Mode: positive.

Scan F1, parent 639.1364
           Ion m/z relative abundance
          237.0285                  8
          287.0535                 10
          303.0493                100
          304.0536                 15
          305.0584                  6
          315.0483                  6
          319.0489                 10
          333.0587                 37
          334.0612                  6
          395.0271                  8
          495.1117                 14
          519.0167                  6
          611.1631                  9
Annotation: Not annotated. RT = 2.8 min

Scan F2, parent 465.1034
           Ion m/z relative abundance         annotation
          137.0233                 54          C7H5O3+
          138.0251                  4
          179.0342                  3
          287.0581                  3
          303.0496                100        C15H11O7+
          304.0527                 23
          305.0615                 13
Annotation: The ion is C21H21O12+. Likely class: Flavonoids. (p = 1.00). RT = 3.0 min

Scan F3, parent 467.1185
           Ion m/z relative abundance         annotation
          137.0232                100          C7H5O3+
          138.0270                 10
          139.0371                  5
          179.0344                  5          C9H7O4+
          203.0333                  4
          243.0652                  4        C14H11O4+
          287.0541                  6        C15H11O6+
          303.0501                 53        C15H11O7+
          304.0532                  9
          305.0653                 16        C15H13O7+
          306.0700                  2
Annotation: The ion is C21H23O12+. (p = 0.99). RT = 3.1 min

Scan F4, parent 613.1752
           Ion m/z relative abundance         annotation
          137.0231                 36          C7H5O3+
          138.0271                  2
          179.0330                  3
          287.0556                 34        C15H11O6+
          288.0578                  6
          303.0497                100        C15H11O7+
          304.0536                 19
          305.0660                 27        C15H13O7+
          306.0685                  5
          309.0370                  2
          611.1539                  3
Annotation: The ion is C27H33O16+. (p = 0.90). RT = 3.2 min

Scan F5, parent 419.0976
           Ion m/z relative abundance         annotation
           85.0285                  2
           86.0980                  2
          114.0534                  3
          119.0505                  2
          127.0394                  2
          133.0516                  4
          147.0440                 14          C9H7O2+
          287.0544                100        C15H11O6+
          288.0599                 20
Annotation: The ion is C20H19O10+. Likely class: Flavonoids. (p = 0.99). RT = 3.4 min

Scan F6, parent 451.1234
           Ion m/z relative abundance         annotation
          123.0440                100          C7H7O2+
          124.0487                 11
          131.0495                  4           C9H7O+
          153.0159                  4
          167.0320                 15
          287.0558                 66        C15H11O6+
          288.0644                  6
          289.0697                 25        C15H13O6+
          290.0749                  5
          303.0503                 63        C15H11O7+
          304.0525                 10
Annotation: The ion is C21H23O11+. (p = 0.96). RT = 3.5 min

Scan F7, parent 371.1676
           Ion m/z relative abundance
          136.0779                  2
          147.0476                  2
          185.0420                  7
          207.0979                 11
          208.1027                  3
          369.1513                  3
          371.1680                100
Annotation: No annotation. RT = 3.5 min

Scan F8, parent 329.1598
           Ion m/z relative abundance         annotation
           85.0301                  6
           91.0509                  5
           93.0702                 29            C7H9+
          105.0699                  4            C8H9+
          107.0876                  8
          109.1003                 11           C8H13+
          111.0804                 12          C7H11O+
          121.1012                100           C9H13+
          122.1062                  6
          139.1107                 12          C9H15O+
          145.0496                  4          C6H9O4+
          148.0475                  4
          149.0528                  5
          149.0964                 10         C10H13O+
          151.1097                  4
          167.1079                 15
          169.1201                  5
Annotation: The ion is C16H25O7+. (p = 1.00). RT = 3.5 min

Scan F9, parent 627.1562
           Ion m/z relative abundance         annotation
           85.0290                  2
          301.0341                  2
          303.0505                 13        C15H11O7+
          304.0532                  2
          319.0449                100        C15H11O8+
          320.0486                 18
          321.0516                  3
          624.0353                  3
Annotation: The ion is C27H31O17+. Likely class: Flavonoids. (p = 1.00). RT = 3.5 min

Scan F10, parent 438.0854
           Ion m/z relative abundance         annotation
          114.0542                  5         C5H8NO2+
          121.0279                  6          C7H5O2+
          149.0069                  5
          153.0175                100          C7H5O4+
          154.0205                  8
          165.0042                  3
          169.0322                 34         C8H9O2S+
          170.0341                  3
          194.0426                 12
          195.0251                  4
          208.0430                 17      C10H10NO2S+
          210.0373                  4
          222.0563                  4
          243.0122                  4
          254.0484                 45      C11H12NO4S+
          255.0550                  7
          261.0363                  3
          268.0689                  4
          269.0530                  6
          275.0337                  7
          287.0511                  4
          293.0450                 10         C17H9O5+
          299.0000                 16
          300.0043                  5
          301.0659                  4
          316.0042                 25       C15H8O6S+•
          329.0562                  4
          331.0258                 23       C16H11O6S+
          332.0290                 10
          349.0399                  4
Annotation: Ion C19H20NO9S+, likely [M+H]+ of C19H19NO9S; structure open. (p = 0.92). RT = 3.6 min

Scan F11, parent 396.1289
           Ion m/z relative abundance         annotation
           86.0949                  2
           96.0460                  3
          114.0555                100         C5H8NO2+
          115.0588                  9
          121.0283                 82          C7H5O2+
          122.0331                  3
          136.0749                  5         C8H10NO+
          153.0200                  2
          156.0675                  5
          234.0752                 75       C12H12NO4+
          235.0787                 10
          258.0976                  5       C11H16NO6+
Annotation: Ion C18H22NO9+, likely [M+H]+ of C18H21NO9; structure open. (p = 0.97). RT = 3.6 min.
Ranked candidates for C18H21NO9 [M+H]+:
  N#CC(=CCOC1OC(CO)C(O)C(O)C1O)COC(=O)c1ccc(O)cc1: 0.17
  C=C(COC(=O)c1ccc(O)cc1)C(C#N)OC1OC(CO)C(O)C(O)C1O: 0.04
  not listed: 0.79

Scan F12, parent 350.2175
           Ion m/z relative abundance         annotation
           85.0286                  4          C4H5O2+
           93.0689                  6            C7H9+
           95.0841                  6
           97.0654                 10           C6H9O+
          107.0854                 13           C8H11+
          109.1006                  6           C8H13+
          129.1034                  5
          135.1171                 43          C10H15+
          136.1187                  6
          153.1277                100         C10H17O+
          154.1315                  5
          171.1376                 14        C10H19O2+
Annotation: Ion C16H32NO7+, likely [M+NH4]+ of C16H28O7; structure open. (p = 0.96). RT = 3.6 min

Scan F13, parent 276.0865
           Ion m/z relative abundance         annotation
           89.0389                  4
          114.0556                 10         C5H8NO2+
          117.0333                 14           C8H5O+
          135.0442                 33          C8H7O2+
          136.0470                  2
          145.0282                 19          C9H5O2+
          163.0387                100          C9H7O3+
          164.0420                  5
Annotation: The ion is C14H14NO5+. (p = 0.94). RT = 3.7 min

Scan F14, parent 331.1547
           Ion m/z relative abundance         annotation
          119.0496                 11           C8H7O+
          129.0718                 14
          136.0515                 14         C8H8O2+•
          137.0593                100          C8H9O2+
          149.0597                 21          C9H9O2+
          151.0758                 42         C9H11O2+
          152.0814                 10
          157.0635                 16
          161.0622                 12
          163.0762                 27        C10H11O2+
          167.0853                 12          C13H11+
          189.0901                 14        C12H13O2+
          193.0615                 16
          193.1017                 16          C15H13+
          195.0797                 19         C14H11O+
          197.0606                 17         C13H9O2+
          210.0677                  9
          211.0727                 11
          212.0812                  9
          221.0606                 15
          221.0975                 19
          223.0762                 23
          224.0827                 11       C15H12O2+•
          225.0913                 30        C15H13O2+
          227.1079                 38
          240.0779                 11       C15H12O3+•
          253.0858                 44        C16H13O3+
          253.1215                 21        C17H17O2+
          254.0931                 12       C16H14O3+•
          254.1253                  9
          255.0645                 10
          255.0993                 19
          267.0976                 14
          269.0808                 19        C16H13O4+
          269.1913                 13
          285.1116                 39        C17H17O4+
Annotation: The ion is C19H23O5+. (p = 1.00). RT = 3.8 min

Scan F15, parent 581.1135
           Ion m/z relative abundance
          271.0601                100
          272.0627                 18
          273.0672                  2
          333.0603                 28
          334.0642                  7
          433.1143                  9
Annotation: No annotation. RT = 4.0 min

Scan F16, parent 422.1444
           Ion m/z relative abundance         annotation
          114.0549                 28         C5H8NO2+
          119.0486                  4
          147.0437                100          C9H7O2+
          148.0479                 10
          260.0909                 19       C14H14NO4+
          261.0934                  2
Annotation: Ion C20H24NO9+, likely [M+H]+ of C20H23NO9; structure open. (p = 0.91). RT = 4.0 min.
Ranked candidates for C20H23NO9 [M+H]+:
  Sutherlandin trans-p-coumarate, N#CC=C(COC(=O)C=Cc1ccc(O)cc1)COC1OC(CO)C(O)C(O)C1O: 0.06
  5-O-p-Coumaroylnigrumin, N#CC(=CCOC1OC(CO)C(O)C(O)C1O)COC(=O)C=Cc1ccc(O)cc1: 0.04
  not listed: 0.90

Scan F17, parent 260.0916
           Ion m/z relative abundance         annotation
           91.0546                  7            C7H7+
          114.0545                 10         C5H8NO2+
          119.0488                 37           C8H7O+
          120.0526                  3
          147.0438                100          C9H7O2+
          148.0467                  6
Annotation: Best ion formula, uncertain: C14H14NO4+. (p = 0.85). RT = 4.0 min

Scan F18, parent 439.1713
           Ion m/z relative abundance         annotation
           85.0287                  2
           93.0713                  2
           97.0277                  3
           99.0437                  3
          107.0852                  4           C8H11+
          109.0276                  2
          114.0551                  7         C5H8NO2+
          119.0488                  5           C8H7O+
          127.0373                  4
          135.1167                  4
          145.0483                  2
          147.0437                100          C9H7O2+
          148.0476                  9
          153.0178                  3
          165.0555                 12          C9H9O3+
          242.0810                 16       C14H12NO3+
          260.0916                  5       C14H14NO4+
          397.1873                  7
Annotation: The ion is C20H27N2O9+. This ion alone may not settle the call. (p = 0.90). RT = 4.0 min

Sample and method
Source given for the study: food metagenome
MS platform: maXis
Preparation in this study: Ethanol extraction of food samples; C18 reversed-phase UHPLC, Bruker maXis Impact QTOF, positive-mode data-dependent LC-MS/MS.
Study design: Grain, plant, animal-feed and complex food samples from the Global FoodOmics project were profiled by untargeted LC-MS/MS. The design is a survey of many different foods with no intervention.
Food description: cassis pate de fruit
Extract: ethanol
Method: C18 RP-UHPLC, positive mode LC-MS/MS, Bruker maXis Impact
Data set: GFOP - Food - Plate22 grain complex
Repository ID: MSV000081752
